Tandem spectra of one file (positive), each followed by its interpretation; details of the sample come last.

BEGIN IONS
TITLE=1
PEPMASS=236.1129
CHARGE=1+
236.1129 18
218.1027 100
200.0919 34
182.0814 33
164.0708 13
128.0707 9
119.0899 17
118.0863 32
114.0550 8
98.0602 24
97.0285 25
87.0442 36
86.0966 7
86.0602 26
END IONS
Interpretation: C9H18NO6+; most likely C9H17NO6 as [M+H]+. No structure assigned. Class: Carboxylic acids and derivatives. Confidence 0.96. tR 1.1 min.
Peaks: 86.0602 = C4H8NO+ (C5H10O5 lost); 86.0966 = C5H12N+ (C4H6O6 lost); 87.0442 = C4H7O2+ (C5H11NO4 lost); 97.0285 = C5H5O2+ (C4H13NO4 lost); 98.0602 = C5H8NO+ (C4H10O5 lost); 114.0550 = C5H8NO2+ (C4H10O4 lost); 118.0863 = C5H12NO2+ (C4H6O4 lost); 128.0707 = C6H10NO2+ (C3H8O4 lost); 164.0708 = C9H10NO2+ (H8O4 lost); 182.0814 = C9H12NO3+ (3 H2O lost); 200.0919 = C9H14NO4+ (2 H2O lost); 218.1027 = C9H16NO5+ (H2O lost); 236.1129 = precursor

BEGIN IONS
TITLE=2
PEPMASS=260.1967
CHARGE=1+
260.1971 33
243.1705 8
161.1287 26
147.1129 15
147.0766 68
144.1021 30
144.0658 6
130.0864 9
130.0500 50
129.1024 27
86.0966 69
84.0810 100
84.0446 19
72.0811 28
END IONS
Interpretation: C12H26N3O3+; most likely C12H25N3O3 as [M+H]+. No structure assigned. Class: Carboxylic acids and derivatives. Confidence 0.97. tR 1.2 min.
Peaks: 72.0811 = C4H10N+ (C8H16N2O3 lost); 84.0446 = C4H6NO+ (C8H20N2O2 lost); 84.0810 = C5H10N+ (C7H16N2O3 lost); 86.0966 = C5H12N+ (C7H14N2O3 lost); 129.1024 = C6H13N2O+ (C6H13NO2 lost); 130.0500 = C5H8NO3+ (C7H18N2 lost); 130.0864 = C6H12NO2+ (C6H14N2O lost); 144.0658 = C6H10NO3+ (C6H16N2 lost); 144.1021 = C7H14NO2+ (C5H12N2O lost); 147.0766 = C5H11N2O3+ (C7H15N lost); 147.1129 = C6H15N2O2+ (C6H11NO lost); 161.1287 = C7H17N2O2+ (C5H9NO lost); 243.1705 = C12H23N2O3+ (NH3 lost); 260.1971 = precursor

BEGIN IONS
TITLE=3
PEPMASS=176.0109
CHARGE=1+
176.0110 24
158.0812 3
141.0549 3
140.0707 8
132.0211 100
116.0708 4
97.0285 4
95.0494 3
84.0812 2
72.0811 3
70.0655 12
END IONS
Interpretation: Composition C7H7KNO2+; not identified further. This ion alone may not settle the call. Confidence 0.91. tR 1.3 min.
Peaks: 132.0211 = C6H7KN+ (CO2 lost); 176.0110 = precursor

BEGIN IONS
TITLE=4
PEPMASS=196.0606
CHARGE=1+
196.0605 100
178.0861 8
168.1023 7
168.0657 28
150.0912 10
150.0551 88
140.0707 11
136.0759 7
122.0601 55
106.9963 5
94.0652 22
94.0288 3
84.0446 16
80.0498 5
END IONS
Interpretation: Composition C9H10NO4+; not identified further. Confidence 1.00. tR 1.5 min.
Peaks: 80.0498 = C5H6N+ (C4H4O4 lost); 84.0446 = C4H6NO+ (C5H4O3 lost); 94.0652 = C6H8N+ (C3H2O4 lost); 122.0601 = C7H8NO+ (C2H2O3 lost); 140.0707 = C7H10NO2+ (C2O2 lost); 150.0551 = C8H8NO2+ (CH2O2 lost); 168.0657 = C8H10NO3+ (CO lost); 196.0605 = precursor

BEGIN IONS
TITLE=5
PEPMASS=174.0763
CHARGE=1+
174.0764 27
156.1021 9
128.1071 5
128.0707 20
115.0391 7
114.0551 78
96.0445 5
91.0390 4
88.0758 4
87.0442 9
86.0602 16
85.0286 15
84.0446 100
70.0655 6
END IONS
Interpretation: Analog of N-acetyl-dl-glutamic acid (CC(=O)NC(CCC(=O)O)C(=O)O); mass difference -15.9949, -O. Ion C7H12NO4+, neutral C7H11NO4. The link is tentative. tR 1.5 min.
Peaks: 70.0655 = C4H8N+ (C3H4O4 lost); 84.0446 = C4H6NO+ (C3H6O3 lost); 86.0602 = C4H8NO+ (C3H4O3 lost); 114.0551 = C5H8NO2+ (C2H4O2 lost); 128.0707 = C6H10NO2+ (CH2O2 lost); 174.0764 = precursor

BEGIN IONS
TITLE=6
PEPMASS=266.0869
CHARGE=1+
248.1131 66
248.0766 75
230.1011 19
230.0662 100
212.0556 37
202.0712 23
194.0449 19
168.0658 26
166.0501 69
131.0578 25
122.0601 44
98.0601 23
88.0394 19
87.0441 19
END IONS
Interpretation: C9H16NO8+; most likely C9H15NO8 as [M+H]+. No structure assigned. Confidence 0.98. tR 1.6 min.
Peaks: 87.0441 = C4H7O2+ (C5H9NO6 lost); 88.0394 = C3H6NO2+ (C6H10O6 lost); 98.0601 = C5H8NO+ (C4H8O7 lost); 122.0601 = C7H8NO+ (C2H8O7 lost); 166.0501 = C8H8NO3+ (CH8O5 lost); 168.0658 = C8H10NO3+ (CH6O5 lost); 194.0449 = C9H8NO4+ (H8O4 lost); 202.0712 = C8H12NO5+ (CH2O2 + H2O lost); 212.0556 = C9H10NO5+ (3 H2O lost); 230.0662 = C9H12NO6+ (2 H2O lost); 248.0766 = C9H14NO7+ (H2O lost)
Ranked candidates for C9H15NO8 [M+H]+: 0.14 O=C(O)CC(NCC(=O)C(O)C(O)CO)C(=O)O (in silico); 0.03 O=C(O)CC(NCC1(O)OCC(O)C1O)C(=O)O (in silico); 0.83 not listed

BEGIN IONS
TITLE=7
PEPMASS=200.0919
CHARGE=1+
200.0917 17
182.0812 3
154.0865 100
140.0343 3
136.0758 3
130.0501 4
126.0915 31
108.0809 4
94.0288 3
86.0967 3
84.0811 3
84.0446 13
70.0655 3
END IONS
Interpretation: Composition C9H14NO4+; not identified further. Class: Carboxylic acids and derivatives. Confidence 1.00. tR 1.7 min.
Peaks: 84.0446 = C4H6NO+ (C5H8O3 lost); 108.0809 = C7H10N+ (C2H4O4 lost); 126.0915 = C7H12NO+ (C2H2O3 lost); 154.0865 = C8H12NO2+ (CH2O2 lost); 200.0917 = precursor

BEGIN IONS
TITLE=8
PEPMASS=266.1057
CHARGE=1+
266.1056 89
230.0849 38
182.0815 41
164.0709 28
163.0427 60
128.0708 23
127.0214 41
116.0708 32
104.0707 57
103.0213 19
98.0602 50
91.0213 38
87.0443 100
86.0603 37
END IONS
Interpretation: C10H20NO5S+; most likely C10H19NO5S as [M+H]+. No structure assigned. Confidence 0.88. tR 1.7 min.
Peaks: 86.0603 = C4H8NO+ (C6H12O4S lost); 87.0443 = C4H7O2+ (C6H13NO3S lost); 91.0213 = C3H7OS+ (C7H13NO4 lost); 98.0602 = C5H8NO+ (C5H12O4S lost); 103.0213 = C4H7OS+ (C6H13NO4 lost); 104.0707 = C4H10NO2+ (C6H10O3S lost); 116.0708 = C5H10NO2+ (C5H10O3S lost); 127.0214 = C6H7OS+ (C4H13NO4 lost); 128.0708 = C6H10NO2+ (C4H10O3S lost); 163.0427 = C6H11O3S+ (C4H9NO2 lost); 164.0709 = C9H10NO2+ (CH10O3S lost); 182.0815 = C9H12NO3+ (CH8O2S lost); 230.0849 = C10H16NO3S+ (2 H2O lost); 266.1056 = precursor

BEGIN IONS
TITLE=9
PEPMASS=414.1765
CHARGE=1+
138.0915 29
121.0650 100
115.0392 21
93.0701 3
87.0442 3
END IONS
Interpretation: Composition C19H28NO9+; not identified further. Confidence 0.91. tR 1.7 min.
Peaks: 115.0392 = C5H7O3+; 121.0650 = C8H9O+; 138.0915 = C8H12NO+

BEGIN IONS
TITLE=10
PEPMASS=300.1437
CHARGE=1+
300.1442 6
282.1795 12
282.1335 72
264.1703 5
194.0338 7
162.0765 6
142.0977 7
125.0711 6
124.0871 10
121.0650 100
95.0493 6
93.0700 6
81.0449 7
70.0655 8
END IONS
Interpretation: C14H22NO6+; most likely C14H21NO6 as [M+H]+. No structure assigned. Confidence 0.80. tR 1.7 min.
Peaks: 70.0655 = C4H8N+; 93.0700 = C7H9+; 95.0493 = C6H7O+; 121.0650 = C8H9O+ (C6H13NO5 lost); 162.0765 = C6H12NO4+ (C8H10O2 lost); 282.1335 = C14H20NO5+ (H2O lost); 300.1442 = precursor

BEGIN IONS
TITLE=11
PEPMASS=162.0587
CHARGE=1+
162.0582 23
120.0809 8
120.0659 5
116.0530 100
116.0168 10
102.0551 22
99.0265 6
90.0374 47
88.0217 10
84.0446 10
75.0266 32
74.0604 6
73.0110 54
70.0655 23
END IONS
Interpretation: Composition C6H12NO2S+; not identified further. Confidence 0.99. tR 1.8 min.
Peaks: 70.0655 = C4H8N+ (C2H4O2S lost); 73.0110 = C3H5S+ (C3H7NO2 lost); 74.0604 = C3H8NO+ (C3H4OS lost); 75.0266 = C3H7S+ (C3H5NO2 lost); 84.0446 = C4H6NO+ (C2H6OS lost); 88.0217 = C3H6NS+ (C3H6O2 lost); 90.0374 = C3H8NS+ (C3H4O2 lost); 99.0265 = C5H7S+ (CH5NO2 lost); 102.0551 = C4H8NO2+ (C2H4S lost); 116.0168 = C4H6NOS+ (C2H6O lost); 116.0530 = C5H10NS+ (CH2O2 lost); 162.0582 = precursor
Ranked candidates for C6H11NO2S [M+H]+: 0.07 2-methyl-1,3-thiazinane-4-carboxylic acid, CC1NC(C(=O)O)CCS1; 0.06 2-(ethenylamino)-4-sulfanylbutanoic acid, C=CNC(CCS)C(=O)O; 0.05 O=C1SCCC1NCCO (in silico); 0.82 not listed

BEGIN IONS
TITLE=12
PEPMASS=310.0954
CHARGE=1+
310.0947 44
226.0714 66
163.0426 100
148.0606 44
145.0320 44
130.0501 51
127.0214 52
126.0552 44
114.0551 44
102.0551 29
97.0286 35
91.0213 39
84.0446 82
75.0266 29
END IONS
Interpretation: Tentative composition C11H20NO7S+. Confidence 0.59. tR 2.2 min.
Peaks: 75.0266 = C3H7S+; 84.0446 = C4H6NO+; 91.0213 = C3H7OS+; 97.0286 = C5H5O2+; 102.0551 = C4H8NO2+; 114.0551 = C5H8NO2+ (C6H12O5S lost); 126.0552 = C6H8NO2+ (C5H12O5S lost); 127.0214 = C6H7OS+ (C5H13NO6 lost); 130.0501 = C5H8NO3+ (C6H12O4S lost); 145.0320 = C6H9O2S+ (C5H11NO5 lost); 148.0606 = C5H10NO4+ (C6H10O3S lost); 163.0426 = C6H11O3S+ (C5H9NO4 lost); 226.0714 = C10H12NO5+ (CH8O2S lost); 310.0947 = precursor

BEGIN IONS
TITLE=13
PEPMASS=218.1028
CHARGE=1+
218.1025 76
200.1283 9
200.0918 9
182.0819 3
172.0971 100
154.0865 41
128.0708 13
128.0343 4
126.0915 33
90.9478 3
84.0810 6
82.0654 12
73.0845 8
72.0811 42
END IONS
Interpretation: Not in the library, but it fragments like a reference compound (CC(NC(C(=O)O)C(C)O)C(=O)O) offset by +26.0157 = +C2H2. That gives C9H15NO5 ([M+H]+). The scaffold is a hypothesis. tR 2.2 min.
Peaks: 82.0654 = C5H8N+ (C4H8O5 lost); 84.0810 = C5H10N+ (C4H6O5 lost); 126.0915 = C7H12NO+ (C2H4O4 lost); 128.0708 = C6H10NO2+ (C3H6O3 lost); 154.0865 = C8H12NO2+ (CH2O2 + H2O lost); 172.0971 = C8H14NO3+ (CH2O2 lost); 182.0819 = C9H12NO3+ (2 H2O lost); 200.0918 = C9H14NO4+ (H2O lost); 218.1025 = precursor

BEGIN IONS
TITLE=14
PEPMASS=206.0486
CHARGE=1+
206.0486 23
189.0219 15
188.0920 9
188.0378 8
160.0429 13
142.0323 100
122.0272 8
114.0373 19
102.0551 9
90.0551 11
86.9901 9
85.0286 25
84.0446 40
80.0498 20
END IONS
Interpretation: C7H12NO4S+; most likely C7H11NO4S as [M+H]+. No structure assigned. Class: Carboxylic acids and derivatives. Confidence 0.88. tR 2.3 min.
Peaks: 80.0498 = C5H6N+ (C2H6O4S lost); 84.0446 = C4H6NO+ (C3H6O3S lost); 85.0286 = C4H5O2+ (C3H7NO2S lost); 86.9901 = C3H3OS+ (C4H9NO3 lost); 90.0551 = C3H8NO2+ (C4H4O2S lost); 102.0551 = C4H8NO2+ (C3H4O2S lost); 114.0373 = C5H8NS+ (C2H4O4 lost); 122.0272 = C3H8NO2S+ (C4H4O2 lost); 142.0323 = C6H8NOS+ (CH2O2 + H2O lost); 160.0429 = C6H10NO2S+ (CH2O2 lost); 188.0378 = C7H10NO3S+ (H2O lost); 189.0219 = C7H9O4S+ (NH3 lost); 206.0486 = precursor
Ranked candidates for C7H11NO4S [M+H]+: 0.17 4-[[(1R)-1-carboxy-2-sulfanylethyl]amino]but-2-enoic acid, O=C(O)C=CCNC(CS)C(=O)O; 0.13 O=C(O)CCC1NC(C(=O)O)CS1 (in silico); 0.04 4-[(2R)-2-amino-2-carboxyethyl]sulfanylbut-2-enoic acid, NC(CSCC=CC(=O)O)C(=O)O; 0.66 not listed

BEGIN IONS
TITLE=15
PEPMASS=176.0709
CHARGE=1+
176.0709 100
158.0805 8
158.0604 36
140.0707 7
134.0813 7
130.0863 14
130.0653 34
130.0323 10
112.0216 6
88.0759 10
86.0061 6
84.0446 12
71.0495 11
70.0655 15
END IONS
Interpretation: Composition C10H10NO2+; not identified further. Confidence 1.00. tR 2.6 min.
Peaks: 71.0495 = C4H7O+ (C6H3NO lost); 84.0446 = C4H6NO+ (C6H4O lost); 130.0653 = C9H8N+ (CH2O2 lost); 158.0604 = C10H8NO+ (H2O lost); 176.0709 = precursor

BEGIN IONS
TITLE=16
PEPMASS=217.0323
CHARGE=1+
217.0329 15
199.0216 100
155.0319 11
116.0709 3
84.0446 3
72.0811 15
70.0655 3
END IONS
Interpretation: C6H10NaO7+; most likely C6H10O7 as [M+Na]+. No structure assigned. Confidence 0.96. tR 2.6 min.
Peaks: 155.0319 = C5H8NaO4+ (CH2O3 lost); 199.0216 = C6H8NaO6+ (H2O lost); 217.0329 = precursor
Ranked candidates for C6H10O7 [M+Na]+: 0.32 2,3,4,5-tetrahydroxy-6-oxohexanoic acid, O=CC(O)C(O)C(O)C(O)C(=O)O; 0.07 Glucuronic acid, O=C(O)C1OC(O)C(O)C(O)C1O; 0.04 beta-fructuronic acid, O=C(O)C1OC(O)(CO)C(O)C1O; 0.57 not listed

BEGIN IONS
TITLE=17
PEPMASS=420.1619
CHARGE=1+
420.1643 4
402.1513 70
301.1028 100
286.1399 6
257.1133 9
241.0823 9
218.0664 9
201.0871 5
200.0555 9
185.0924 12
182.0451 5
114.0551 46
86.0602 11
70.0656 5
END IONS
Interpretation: C16H26N3O10+; most likely C16H25N3O10 as [M+H]+. No structure assigned. Class: Carboxylic acids and derivatives. Confidence 0.95. tR 2.7 min.
Peaks: 70.0656 = C4H8N+; 86.0602 = C4H8NO+; 114.0551 = C5H8NO2+; 182.0451 = C8H8NO4+; 185.0924 = C8H13N2O3+; 200.0555 = C8H10NO5+; 201.0871 = C8H13N2O4+; 218.0664 = C8H12NO6+; 241.0823 = C10H13N2O5+ (C6H13NO5 lost); 257.1133 = C11H17N2O5+ (C5H9NO5 lost); 286.1399 = C12H20N3O5+ (C4H6O5 lost); 301.1028 = C12H17N2O7+ (C4H9NO3 lost); 402.1513 = C16H24N3O9+ (H2O lost); 420.1643 = precursor

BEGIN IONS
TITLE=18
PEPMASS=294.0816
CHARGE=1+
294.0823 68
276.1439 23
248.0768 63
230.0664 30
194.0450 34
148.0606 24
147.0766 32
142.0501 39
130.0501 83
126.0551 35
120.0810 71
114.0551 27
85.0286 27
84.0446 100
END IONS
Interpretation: Level 4: C10H15NO9 | [M+H]+. tR 2.7 min.
Peaks: 84.0446 = C4H6NO+; 85.0286 = C4H5O2+; 114.0551 = C5H8NO2+ (C5H8O7 lost); 120.0810 = C8H10N+ (C2H6O9 lost); 126.0551 = C6H8NO2+ (C4H8O7 lost); 130.0501 = C5H8NO3+ (C5H8O6 lost); 142.0501 = C6H8NO3+ (C4H8O6 lost); 148.0606 = C5H10NO4+ (C5H6O5 lost); 194.0450 = C9H8NO4+ (CH8O5 lost); 230.0664 = C9H12NO6+ (CH2O2 + H2O lost); 248.0768 = C9H14NO7+ (CH2O2 lost); 294.0823 = precursor

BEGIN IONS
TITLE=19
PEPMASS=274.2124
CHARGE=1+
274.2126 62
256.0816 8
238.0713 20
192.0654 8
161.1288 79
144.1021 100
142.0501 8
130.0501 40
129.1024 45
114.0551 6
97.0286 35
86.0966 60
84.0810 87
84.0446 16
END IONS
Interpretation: C13H28N3O3+; most likely C13H27N3O3 as [M+H]+. No structure assigned. Class: Carboxylic acids and derivatives. Confidence 1.00. tR 2.7 min.
Peaks: 84.0446 = C4H6NO+ (C9H22N2O2 lost); 84.0810 = C5H10N+ (C8H18N2O3 lost); 86.0966 = C5H12N+ (C8H16N2O3 lost); 97.0286 = C5H5O2+ (C8H23N3O lost); 114.0551 = C5H8NO2+ (C8H20N2O lost); 129.1024 = C6H13N2O+ (C7H15NO2 lost); 130.0501 = C5H8NO3+ (C8H20N2 lost); 142.0501 = C6H8NO3+ (C7H20N2 lost); 144.1021 = C7H14NO2+ (C6H14N2O lost); 161.1288 = C7H17N2O2+ (C6H11NO lost); 274.2126 = precursor

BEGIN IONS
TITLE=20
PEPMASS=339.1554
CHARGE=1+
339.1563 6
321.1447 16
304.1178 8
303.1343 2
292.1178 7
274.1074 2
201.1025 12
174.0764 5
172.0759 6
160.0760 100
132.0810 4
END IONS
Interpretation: C16H23N2O6+; most likely C16H22N2O6 as [M+H]+. No structure assigned. Confidence 1.00. tR 2.8 min.
Peaks: 160.0760 = C10H10NO+ (C6H13NO5 lost); 172.0759 = C11H10NO+ (C5H13NO5 lost); 174.0764 = C7H12NO4+ (C9H11NO2 lost); 201.1025 = C12H13N2O+ (C4H10O5 lost); 292.1178 = C15H18NO5+ (CH5NO lost); 304.1178 = C16H18NO5+ (H2O + NH3 lost); 321.1447 = C16H21N2O5+ (H2O lost); 339.1563 = precursor
Ranked candidates for C16H22N2O6 [M+H]+: 0.11 Oc1ccc2[nH]cc(CCNCC3(O)OCC(O)C(O)C3O)c2c1; 0.04 OCC1OC(O)C(NCCc2c[nH]c3ccc(O)cc23)C(O)C1O (in silico); 0.04 OCC1OC(NCCc2c[nH]c3ccc(O)cc23)C(O)C(O)C1O (in silico); 0.81 not listed

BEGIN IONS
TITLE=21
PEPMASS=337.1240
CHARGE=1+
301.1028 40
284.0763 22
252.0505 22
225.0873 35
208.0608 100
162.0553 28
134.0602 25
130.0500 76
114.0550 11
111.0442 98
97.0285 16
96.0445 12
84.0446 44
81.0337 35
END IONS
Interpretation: C12H21N2O9+; most likely C12H20N2O9 as [M+H]+. No structure assigned. Class: Carboxylic acids and derivatives. Confidence 0.98. tR 2.9 min.
Peaks: 81.0337 = C5H5O+; 84.0446 = C4H6NO+; 96.0445 = C5H6NO+; 97.0285 = C5H5O2+; 111.0442 = C6H7O2+; 114.0550 = C5H8NO2+; 130.0500 = C5H8NO3+; 134.0602 = C8H8NO+; 162.0553 = C9H8NO2+ (C3H13NO7 lost); 208.0608 = C10H10NO4+ (C2H11NO5 lost); 225.0873 = C10H13N2O4+ (C2H8O5 lost); 252.0505 = C11H10NO6+ (CH11NO3 lost); 284.0763 = C12H14NO7+ (2 H2O + NH3 lost); 301.1028 = C12H17N2O7+ (2 H2O lost)

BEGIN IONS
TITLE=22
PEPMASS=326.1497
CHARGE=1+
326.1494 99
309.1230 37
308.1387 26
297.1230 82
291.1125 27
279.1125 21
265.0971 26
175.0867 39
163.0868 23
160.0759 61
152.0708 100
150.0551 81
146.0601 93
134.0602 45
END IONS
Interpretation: C18H20N3O3+; most likely C18H19N3O3 as [M+H]+. No structure assigned. Confidence 0.83. tR 3.3 min.
Peaks: 134.0602 = C8H8NO+ (C10H12N2O2 lost); 146.0601 = C9H8NO+ (C9H12N2O2 lost); 150.0551 = C8H8NO2+ (C10H12N2O lost); 152.0708 = C8H10NO2+ (C10H10N2O lost); 160.0759 = C10H10NO+ (C8H10N2O2 lost); 163.0868 = C9H11N2O+ (C9H9NO2 lost); 175.0867 = C10H11N2O+ (C8H9NO2 lost); 265.0971 = C16H13N2O2+ (C2H7NO lost); 279.1125 = C17H15N2O2+ (CH5NO lost); 291.1125 = C18H15N2O2+ (H2O + NH3 lost); 297.1230 = C17H17N2O3+ (CH3N lost); 308.1387 = C18H18N3O2+ (H2O lost); 309.1230 = C18H17N2O3+ (NH3 lost); 326.1494 = precursor
Ranked candidates for C18H19N3O3 [M+H]+: 0.20 Cc1ncc(CO)c(C=NCCc2c[nH]c3ccc(O)cc23)c1O; 0.07 Cc1ncc(CO)c(C2NCCc3c2[nH]c2ccc(O)cc32)c1O (in silico); 0.73 not listed

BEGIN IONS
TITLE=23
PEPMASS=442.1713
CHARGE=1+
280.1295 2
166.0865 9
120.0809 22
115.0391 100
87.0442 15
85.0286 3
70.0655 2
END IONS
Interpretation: Composition C20H28NO10+; not identified further. Class: Carboxylic acids and derivatives. Confidence 0.98. tR 3.4 min.
Peaks: 87.0442 = C4H7O2+; 115.0391 = C5H7O3+; 120.0809 = C8H10N+; 166.0865 = C9H12NO2+

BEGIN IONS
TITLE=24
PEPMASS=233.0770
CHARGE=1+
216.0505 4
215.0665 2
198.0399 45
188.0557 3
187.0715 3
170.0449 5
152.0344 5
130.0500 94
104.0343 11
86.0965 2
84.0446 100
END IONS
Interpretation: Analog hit: Aceglutamide | CC(=O)NC(CCC(N)=O)C(=O)O | [M+H]+ | delta +43.9898 | +CO2. That gives C8H12N2O6 ([M+H]+). The formula is firmer than the structure. tR 4.0 min.
Peaks: 84.0446 = C4H6NO+ (C4H7NO5 lost); 104.0343 = C3H6NO3+ (C5H7NO3 lost); 130.0500 = C5H8NO3+ (C3H5NO3 lost); 187.0715 = C7H11N2O4+ (CH2O2 lost); 188.0557 = C7H10NO5+ (CH3NO lost); 215.0665 = C8H11N2O5+ (H2O lost); 216.0505 = C8H10NO6+ (NH3 lost)

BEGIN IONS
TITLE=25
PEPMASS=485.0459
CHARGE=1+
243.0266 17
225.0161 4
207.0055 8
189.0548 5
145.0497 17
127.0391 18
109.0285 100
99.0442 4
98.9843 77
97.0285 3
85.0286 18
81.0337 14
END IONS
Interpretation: Composition C12H23O16P2+; not identified further. Confidence 0.92. tR 4.0 min.
Peaks: 81.0337 = C5H5O+; 85.0286 = C4H5O2+; 98.9843 = H4O4P+; 109.0285 = C6H5O2+; 127.0391 = C6H7O3+; 145.0497 = C6H9O4+; 189.0548 = C11H9O3+; 207.0055 = C6H8O6P+; 225.0161 = C6H10O7P+; 243.0266 = C6H12O8P+
Ranked candidates for C12H24O17P2 [M+H-H2O]+: 0.14 O=P(O)(O)OCC1OC(OC2C(COP(=O)(O)O)OC(O)C(O)C2O)C(O)C(O)C1O; 0.10 O=P(O)(O)OCC1OC(OP(=O)(O)OCC2OC(O)C(O)C(O)C2O)C(O)C(O)C1O; 0.76 not listed

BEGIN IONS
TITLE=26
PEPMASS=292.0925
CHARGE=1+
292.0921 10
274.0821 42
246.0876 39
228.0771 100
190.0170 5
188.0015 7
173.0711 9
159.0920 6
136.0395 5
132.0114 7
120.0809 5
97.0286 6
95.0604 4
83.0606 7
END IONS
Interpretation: C13H14N3O5+; most likely C13H13N3O5 as [M+H]+. No structure assigned. Class: Carboxylic acids and derivatives. Confidence 0.92. tR 4.2 min.
Peaks: 83.0606 = C4H7N2+; 95.0604 = C5H7N2+ (C8H7NO5 lost); 97.0286 = C5H5O2+ (C8H9N3O3 lost); 120.0809 = C8H10N+ (C5H4N2O5 lost); 136.0395 = C7H6NO2+ (C6H8N2O3 lost); 159.0920 = C10H11N2+ (C3H3NO5 lost); 173.0711 = C10H9N2O+ (C3H5NO4 lost); 228.0771 = C12H10N3O2+ (CH2O2 + H2O lost); 246.0876 = C12H12N3O3+ (CH2O2 lost); 274.0821 = C13H12N3O4+ (H2O lost); 292.0921 = precursor

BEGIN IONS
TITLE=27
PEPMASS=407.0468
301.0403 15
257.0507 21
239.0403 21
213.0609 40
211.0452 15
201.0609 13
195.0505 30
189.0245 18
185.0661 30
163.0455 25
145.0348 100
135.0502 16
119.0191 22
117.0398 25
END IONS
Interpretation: Unassigned. tR 4.2 min.

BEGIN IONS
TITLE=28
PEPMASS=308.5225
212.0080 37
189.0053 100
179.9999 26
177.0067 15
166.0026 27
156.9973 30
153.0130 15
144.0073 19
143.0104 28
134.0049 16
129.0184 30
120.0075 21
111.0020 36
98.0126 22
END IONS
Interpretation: Unknown. tR 4.4 min.

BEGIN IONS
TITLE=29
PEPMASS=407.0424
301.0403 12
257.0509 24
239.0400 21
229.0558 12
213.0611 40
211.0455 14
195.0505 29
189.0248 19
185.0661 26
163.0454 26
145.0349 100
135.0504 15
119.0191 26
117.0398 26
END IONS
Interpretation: No annotation. tR 4.6 min.

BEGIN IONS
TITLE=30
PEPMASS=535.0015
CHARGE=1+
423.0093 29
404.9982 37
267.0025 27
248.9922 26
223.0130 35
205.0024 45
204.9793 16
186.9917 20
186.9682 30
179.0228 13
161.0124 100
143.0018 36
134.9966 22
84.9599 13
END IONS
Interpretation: Unassigned. tR 4.7 min.

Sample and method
Source: Solanum lycopersicum
MS platform: Q Exactive
Material: Endocarp
Extract: methanol-water (1:1)
Method: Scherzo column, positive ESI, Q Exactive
Data set: Tomato Endophyte Positive Mode
Accession: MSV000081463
